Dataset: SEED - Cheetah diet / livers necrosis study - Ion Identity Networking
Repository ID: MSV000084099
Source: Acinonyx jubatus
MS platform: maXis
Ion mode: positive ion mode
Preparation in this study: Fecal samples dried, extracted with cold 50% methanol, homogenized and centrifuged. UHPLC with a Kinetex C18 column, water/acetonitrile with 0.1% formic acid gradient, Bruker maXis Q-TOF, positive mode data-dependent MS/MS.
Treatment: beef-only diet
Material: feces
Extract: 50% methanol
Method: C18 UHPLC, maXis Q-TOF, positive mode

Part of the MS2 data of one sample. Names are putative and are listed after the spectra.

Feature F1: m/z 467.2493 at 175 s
{[120.080 100] (C8H10N+);[176.106 73] (C11H14NO+);[221.128 59] (C12H17N2O2+);[187.143 51] (C9H19N2O2+);[231.112 48] (C13H15N2O2+);[86.096 40] (C5H12N+);[249.123 31] (C13H17N2O3+);[219.133 24] (C9H19N2O4+);[215.139 17] (C10H19N2O3+);[232.114 13];[222.131 12];[188.146 10];[197.127 10] (C10H17N2O2+);[186.091 10] (C12H12NO+);[121.083 9];[344.197 8];[159.090 7];[195.150 7];[177.108 5];[316.200 5];[165.138 5] (C10H17N2+);[203.117 5] (C12H15N2O+)}
Feature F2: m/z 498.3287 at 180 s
{[187.107 100] (C8H15N2O3+);[185.165 48] (C10H21N2O+);[213.159 47] (C11H21N2O2+);[188.109 11];[86.096 8] (C5H12N+);[286.178 6];[72.081 5] (C4H10N+);[186.168 5];[70.066 4] (C4H8N+);[430.231 4];[197.128 3];[214.163 3];[201.123 3];[271.139 2]}
Feature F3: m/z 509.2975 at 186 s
{[187.144 100] (C9H19N2O2+);[215.139 31] (C10H19N2O3+);[86.096 23] (C5H12N+);[188.147 14];[295.165 14] (C15H23N2O4+);[182.082 7] (C9H12NO3+);[142.123 6] (C8H16NO+);[101.070 5] (C4H9N2O+);[216.142 5];[136.074 3];[296.167 3];[199.180 2];[143.117 2]}
Feature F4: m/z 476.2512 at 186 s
{[173.129 100] (C8H17N2O2+);[188.070 55] (C11H10NO2+);[205.097 51] (C11H13N2O2+);[201.123 32] (C9H17N2O3+);[276.134 30] (C14H18N3O3+);[86.096 14] (C5H12N+);[174.131 12];[272.160 11] (C12H22N3O4+);[129.104 10];[143.120 8];[187.143 8] (C9H19N2O2+);[70.065 7] (C4H8N+);[277.138 5];[89.062 5];[420.136 5];[173.091 5] (C7H13N2O3+);[159.092 5] (C10H11N2+);[189.074 5];[146.062 5];[161.093 4];[254.155 4];[283.111 4]}
Feature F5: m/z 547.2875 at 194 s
{[286.175 100] (C13H24N3O4+);[169.097 69] (C8H13N2O2+);[234.123 46] (C12H16N3O2+);[141.102 40] (C7H13N2O+);[120.080 27] (C8H10N+);[189.123 18] (C8H17N2O3+);[287.178 16];[217.096 14] (C12H13N2O2+);[70.065 13] (C4H8N+);[130.065 11] (C9H8N+);[359.170 11] (C18H23N4O4+);[175.087 11] (C10H11N2O+);[262.119 8];[235.128 8];[170.100 5];[172.075 4];[268.166 4];[433.245 4];[227.118 4];[300.135 3];[142.105 3];[187.107 3]}
Feature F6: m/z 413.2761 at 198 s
{[229.154 100] (C11H21N2O3+);[157.133 35] (C8H17N2O+);[70.066 15] (C4H8N+);[230.157 12];[86.097 8] (C5H12N+);[183.151 6];[158.137 5];[110.068 3];[93.069 3];[213.165 2];[120.082 2];[229.107 2]}
Feature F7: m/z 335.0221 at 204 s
{[255.065 100] (C15H11O4+);[256.068 14];[199.075 11] (C13H11O2+);[227.068 5];[137.023 4] (C7H5O3+);[181.065 3];[200.078 2]}
Feature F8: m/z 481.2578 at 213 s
{[356.242 100] (C19H34NO5+);[481.257 99] (C21H41N2O8S+ precursor);[126.021 33] (C2H8NO3S+);[231.159 22] (C12H23O4+);[302.141 21] (C14H24NO4S+);[357.247 21];[213.149 19] (C12H21O3+);[85.028 19] (C4H5O2+);[167.142 17] (C11H19O+);[149.132 13] (C11H17+);[269.175 12] (C15H25O4+);[355.258 11] (C19H35N2O4+);[320.151 10] (C14H26NO5S+);[297.169 9] (C16H25O5+);[144.102 9] (C7H14NO2+);[315.181 7];[195.139 5];[150.135 4];[232.162 4];[162.114 4];[358.248 4];[270.179 3]}
Feature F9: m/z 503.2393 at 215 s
{[148.004 100];[503.240 34] (C21H40N2NaO8S+ precursor);[444.166 28] (C18H31NNaO8S+);[319.152 25];[342.134 16] (C14H25NNaO5S+);[234.147 14] (C12H21NNaO2+);[144.101 8] (C7H14NO2+);[374.160 8] (C15H29NNaO6S+);[445.166 7];[318.165 6];[320.155 4];[150.002 4];[120.079 3];[199.180 3];[126.018 3];[159.092 3];[86.095 2];[235.149 2];[375.163 2];[149.007 2];[360.145 2]}
Feature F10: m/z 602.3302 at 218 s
{[143.118 100] (C7H15N2O+);[299.171 85] (C13H23N4O4+);[101.071 62] (C4H9N2O+);[171.113 54] (C8H15N2O2+);[287.142 49] (C21H19O+);[304.164 36] (C16H22N3O3+);[414.214 35] (C21H28N5O4+);[159.092 35] (C10H11N2+);[298.120 26];[270.122 24] (C13H14N6O+•);[187.143 23];[300.175 23];[86.096 17] (C5H12N+);[288.144 16];[485.252 15];[188.138 14] (C8H18N3O2+);[84.043 14];[505.180 13];[271.175 12];[371.229 12];[118.087 12] (C5H12NO2+);[172.115 11]}
Feature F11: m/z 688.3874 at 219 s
{[230.076 100] (C8H12N3O5+);[343.162 43];[426.199 40] (C20H30N2O8+•);[444.208 29] (C18H30N5O8+);[187.145 27];[202.082 23];[215.139 22] (C10H19N2O3+);[539.280 16] (C24H39N6O8+);[86.096 14] (C5H12N+);[557.294 12];[427.195 12] (C21H31O9+);[344.161 11] (C19H18N7+);[445.207 11] (C21H33O10+);[231.080 9];[312.156 8];[245.186 8] (C12H25N2O3+);[476.247 7];[298.135 6] (C8H20N5O7+);[188.146 6];[494.258 6];[315.166 5] (C13H23N4O5+);[201.123 5] (C9H17N2O3+)}
Feature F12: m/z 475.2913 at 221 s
{[229.154 100] (C11H21N2O3+);[120.080 34] (C8H10N+);[219.148 16] (C13H19N2O+);[230.157 15];[70.064 9] (C4H8N+);[217.137 9];[169.132 9] (C9H17N2O+);[121.083 8];[183.147 4];[245.129 4];[126.023 3];[231.167 3];[72.080 2];[376.221 2]}
Feature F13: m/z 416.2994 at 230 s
{[416.299 100] (C22H42NO6+ precursor);[374.131 24];[214.119 23];[85.027 19];[149.131 19] (C11H17+);[356.124 13];[95.085 12] (C7H11+);[116.072 11];[169.135 10];[191.176 10];[237.181 8];[197.127 8];[144.102 8] (C7H14NO2+);[151.113 7];[81.069 7] (C6H9+);[109.098 7];[72.084 7];[83.085 7] (C6H11+);[143.107 6] (C8H15O2+);[375.134 6];[357.129 6];[219.175 6] (C15H23O+)}
Feature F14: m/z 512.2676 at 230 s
{[209.132 100] (C16H17+);[333.221 41] (C24H29O+);[351.232 29] (C24H31O2+);[476.246 24] (C26H38NO5S+);[210.135 18];[126.021 15] (C2H8NO3S+);[227.143 14] (C16H19O+);[334.224 11];[315.211 9];[458.235 9];[352.235 8];[477.249 7];[199.147 6] (C15H19+);[208.063 5] (C7H14NO4S+);[293.191 5];[369.241 4];[215.143 4] (C15H19O+);[211.145 4];[183.116 4] (C14H15+);[173.096 4] (C12H13O+);[223.148 3] (C17H19+);[241.159 3] (C17H21O+)}
Feature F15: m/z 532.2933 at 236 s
{[335.237 100] (C24H31O+);[148.003 83];[460.251 56] (C26H38NO4S+);[126.022 52] (C2H8NO3S+);[317.228 37];[529.256 35];[353.247 30] (C24H33O2+);[336.240 28];[478.261 27] (C26H40NO5S+);[227.144 25];[345.166 23];[208.065 22];[461.255 22];[333.221 20] (C24H29O+);[530.255 19];[470.183 18];[209.131 18] (C16H17+);[211.149 17];[368.152 17];[471.184 17];[476.247 15];[241.157 15] (C17H21O+)}
Feature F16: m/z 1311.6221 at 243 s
{[205.071 100] (C8H13O6+);[439.357 62] (C30H47O2+);[457.367 40] (C30H49O3+);[421.347 35] (C30H45O+);[187.060 30] (C8H11O5+);[163.060 24] (C6H11O5+);[337.113 19] (C13H21O10+);[440.362 17];[145.050 15] (C6H9O4+);[319.101 14] (C13H19O9+);[169.049 14] (C8H9O4+);[127.037 14];[458.371 13];[241.071 11] (C11H13O6+);[422.351 11];[615.388 11];[206.074 10];[247.080 10] (C10H15O7+);[301.093 10];[141.018 10] (C6H5O4+);[109.028 8] (C6H5O2+);[597.379 7]}
Feature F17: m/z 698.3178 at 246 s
{[536.266 100];[698.317 85] (C32H53NNaO12S+ precursor);[411.251 58] (C24H36NaO4+);[573.304 45] (C27H50NaO9S+);[537.269 25];[478.262 23];[518.255 21] (C26H41NNaO6S+);[574.306 19];[335.238 16] (C19H36NaOS+);[460.253 15] (C22H38NO9+);[412.255 14];[393.241 11] (C21H38NaO3S+);[480.265 10];[479.265 9];[538.266 8];[148.004 8] (C2H7NNaO3S+);[500.245 7] (C22H39NNaO10+);[461.255 6];[519.257 6];[336.243 5];[462.251 4] (C22H40NO7S+);[514.283 4]}
Feature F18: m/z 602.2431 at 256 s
{[486.264 100] (C25H42O7S+•);[148.003 66];[487.269 29];[504.277 24];[488.270 10];[505.275 7] (C26H42NaO8+);[466.280 4];[502.228 4] (C24H40NO6S2+);[464.286 4] (C22H42NO9+);[361.254 3];[166.017 2];[522.277 2];[506.279 2]}
Feature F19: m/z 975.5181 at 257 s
{[457.367 100] (C30H49O3+);[439.357 66] (C30H47O2+);[163.060 35] (C6H11O5+);[421.346 34] (C30H45O+);[440.360 27];[458.373 25];[141.017 24] (C6H5O4+);[615.389 20] (C36H55O8+);[464.288 13];[422.352 13] (C30H46O+•);[145.048 13] (C6H9O4+);[441.364 10];[597.374 10];[159.029 9] (C6H7O5+);[233.190 8] (C16H25O+);[263.197 8];[177.161 8];[321.079 8];[203.179 8] (C15H23+);[616.388 8];[598.377 7];[381.318 7]}
Feature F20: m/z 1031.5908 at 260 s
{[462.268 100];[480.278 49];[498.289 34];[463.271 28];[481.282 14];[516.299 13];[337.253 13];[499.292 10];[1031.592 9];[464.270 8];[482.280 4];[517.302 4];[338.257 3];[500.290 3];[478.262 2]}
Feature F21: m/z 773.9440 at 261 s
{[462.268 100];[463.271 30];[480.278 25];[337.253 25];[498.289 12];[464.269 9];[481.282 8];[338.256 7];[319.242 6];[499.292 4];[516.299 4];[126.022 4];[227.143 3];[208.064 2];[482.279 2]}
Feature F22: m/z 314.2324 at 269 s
{[85.028 100] (C4H5O2+);[243.113 22];[255.159 20] (C14H23O4+);[157.049 15] (C7H9O4+);[314.233 15] (C17H32NO4+ precursor);[144.101 14] (C7H14NO2+);[153.126 10] (C10H17O+);[161.071 7];[215.118 7];[227.118 7];[269.127 6];[171.138 6] (C10H19O2+);[136.075 5] (C8H10NO+);[255.113 5];[174.092 5];[86.031 5];[231.112 4];[244.116 4];[135.116 4];[241.102 3];[242.104 3];[213.105 3]}
Feature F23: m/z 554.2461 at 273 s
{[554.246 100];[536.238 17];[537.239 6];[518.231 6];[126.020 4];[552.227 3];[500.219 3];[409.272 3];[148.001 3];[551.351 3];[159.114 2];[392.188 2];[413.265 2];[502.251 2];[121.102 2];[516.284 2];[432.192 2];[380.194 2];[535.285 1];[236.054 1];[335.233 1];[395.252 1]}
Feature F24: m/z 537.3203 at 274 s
{[537.321 100] (C25H49N2O8S+ precursor);[412.306 81] (C23H42NO5+);[126.022 28] (C2H8NO3S+);[413.309 19];[287.222 19] (C16H31O4+);[411.322 17];[85.028 16] (C4H5O2+);[358.204 13] (C18H32NO4S+);[144.101 11] (C7H14NO2+);[376.214 8] (C18H34NO5S+);[325.239 8];[269.211 7] (C16H29O3+);[148.003 6];[205.194 6] (C15H25+);[353.232 5] (C20H33O5+);[223.206 5] (C15H27O+);[251.202 4];[484.247 4];[162.114 4];[288.227 4];[359.210 3];[414.312 3]}
Feature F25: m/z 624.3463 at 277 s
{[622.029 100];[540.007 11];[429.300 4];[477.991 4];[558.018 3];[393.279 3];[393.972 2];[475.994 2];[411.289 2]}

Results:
F1 (467.2493): C22H35N4O7+; most likely C22H34N4O7 as [M+H]+. No structure assigned. Class: Polypeptides.
Candidates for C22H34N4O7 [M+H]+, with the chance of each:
  CC(C)CC(NC(=O)C(NC(=O)C(N)Cc1ccccc1)C(C)O)C(=O)NC(CO)C(=O)O (in silico): 16%
  CCC(C)C(NC(=O)C(NC(=O)C(N)Cc1ccccc1)C(C)O)C(=O)NC(CO)C(=O)O (in silico): 7%
  none of these: 77%
F2 (498.3287): C24H44N5O6+; most likely C24H43N5O6 as [M+H]+. No structure assigned. Class: Polypeptides.
F3 (509.2975): C25H41N4O7+; most likely C25H40N4O7 as [M+H]+. No structure assigned.
Candidates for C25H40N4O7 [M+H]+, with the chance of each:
  CCC(C)C(NC(=O)C(N)C(C)O)C(=O)NC(CC(C)C)C(=O)NC(Cc1ccc(O)cc1)C(=O)O (in silico): 7%
  CC(C)CC(NC(=O)C(CC(C)C)NC(=O)C(N)C(C)O)C(=O)NC(Cc1ccc(O)cc1)C(=O)O (in silico): 4%
  none of these: 89%
F4 (476.2512): C23H34N5O6+; most likely C23H33N5O6 as [M+H]+. No structure assigned.
Candidates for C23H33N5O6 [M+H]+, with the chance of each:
  CC(C)CC(NC(=O)C(N)CO)C(=O)NC(C)C(=O)NC(Cc1c[nH]c2ccccc12)C(=O)O (in silico): 8%
  CCC(C)C(NC(=O)C(N)CO)C(=O)NC(C)C(=O)NC(Cc1c[nH]c2ccccc12)C(=O)O (in silico): 3%
  none of these: 89%
F5 (547.2875): C26H39N6O7+; most likely C26H38N6O7 as [M+H]+. No structure assigned. Class: Polypeptides.
Candidates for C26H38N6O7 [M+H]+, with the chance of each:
  CC(NC(=O)C1CCCN1C(=O)C(Cc1ccccc1)NC(=O)C(N)CC(N)=O)C(=O)NC(C(=O)O)C(C)C (in silico): 23%
  none of these: 77%
F6 (413.2761): C20H37N4O5+; most likely C20H36N4O5 as [M+H]+. No structure assigned. Class: Polypeptides.
F7 (335.0221): C15H11O7S+; most likely C15H10O7S as [M+H]+. No structure assigned. Class: Isoflavonoids.
Candidates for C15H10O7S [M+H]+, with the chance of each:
  [3-(4-hydroxyphenyl)-4-oxochromen-7-yl] hydrogen sulfate, O=c1c(-c2ccc(O)cc2)coc2cc(OS(=O)(=O)O)ccc12: 19%
  Daidzein 4'-sulfate, O=c1c(-c2ccc(OS(=O)(=O)O)cc2)coc2cc(O)ccc12: 12%
  none of these: 69%
F8 (481.2578): C21H41N2O8S+; most likely C21H40N2O8S as [M+H]+. No structure assigned. Class: Fatty Acyls.
Candidates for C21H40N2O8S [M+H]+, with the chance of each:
  C[N+](C)(C)CC(CC(=O)[O-])OC(=O)CCCCCCCCCCC(=O)NCCS(=O)(=O)O (in silico): 22%
  none of these: 78%
F9 (503.2393): C21H40N2NaO8S+; most likely C21H40N2O8S as [M+Na]+. No structure assigned. Class: Fatty Acyls.
Candidates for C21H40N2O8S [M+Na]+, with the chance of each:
  C[N+](C)(C)CC(CC(=O)[O-])OC(=O)CCCCCCCCCCC(=O)NCCS(=O)(=O)O (in silico): 22%
  none of these: 78%
F10 (602.3302): C29H44N7O7+; most likely C29H43N7O7 as [M+H]+. No structure assigned.
Candidates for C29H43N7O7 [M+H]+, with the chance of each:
  CC(C)CC(NC(=O)CN)C(=O)NC(CCC(N)=O)C(=O)NC(Cc1c[nH]c2ccccc12)C(=O)NC(C(=O)O)C(C)C (in silico): 7%
  CCC(C)C(NC(=O)CN)C(=O)NC(CCC(N)=O)C(=O)NC(Cc1c[nH]c2ccccc12)C(=O)NC(C(=O)O)C(C)C (in silico): 5%
  none of these: 88%
F11 (688.3874): C30H54N7O11+; most likely C30H53N7O11 as [M+H]+. No structure assigned.
F12 (475.2913): Ion formula C25H39N4O5+; adduct and structure open. Class: Polypeptides.
F13 (416.2994): Lipid: CAR 15:1;O2 (C22H41NO6, [M+H]+).
F14 (512.2676): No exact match. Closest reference: Taurocholic acid, CC(CCC(=O)NCCS(=O)(=O)O)C1CCC2C3C(O)CC4CC(O)CCC4(C)C3CC(O)C12C ([M+H-H2O]+ 498.2884), shifted by +13.9793 (+O -H2). Ion formula C26H42NO7S+. The link is tentative.
F15 (532.2933): Ion formula C26H46NO8S+; adduct and structure open. Class: Steroids and steroid derivatives.
F16 (1311.6221): Ion formula C61H99O30+; adduct and structure open. Class: Organooxygen compounds.
F17 (698.3178): C32H53NNaO12S+; most likely C32H53NO12S as [M+Na]+. No structure assigned. Class: Steroids and steroid derivatives.
F18 (602.2431): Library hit: CC(CCC(=O)NCCS(=O)(=O)O)C1CCC2C3CCC4CC(OS(=O)(=O)O)CCC4(C)C3CC(O)C12C; C26H45NO9S2; [M+Na]+. The isomer CC(CCC(=O)NCCS(=O)(=O)O)C1CCC2C3C(O)CC4CC(OS(=O)(=O)O)CCC4(C)C3CCC12C fits about as well.
F19 (975.5181): C48H79O20+; most likely C48H78O20 as [M+H]+. No structure assigned.
F20 (1031.5908): Ion formula C52H91N2O14S2+; adduct and structure open. Class: Steroids and steroid derivatives.
F21 (773.9440): Unassigned.
F22 (314.2324): Level 3: CAR 10:1 | C17H31NO4 | [M+H]+.
F23 (554.2461): Unknown.
F24 (537.3203): C25H49N2O8S+; most likely C25H48N2O8S as [M+H]+. No structure assigned. Class: Fatty Acyls.
Candidates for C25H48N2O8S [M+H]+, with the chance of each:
  C[N+](C)(C)CC(CC(=O)[O-])OC(=O)CCCCCCCCCCCCCCC(=O)NCCS(=O)(=O)O (in silico): 22%
  none of these: 78%
F25 (624.3463): No confident match or formula.
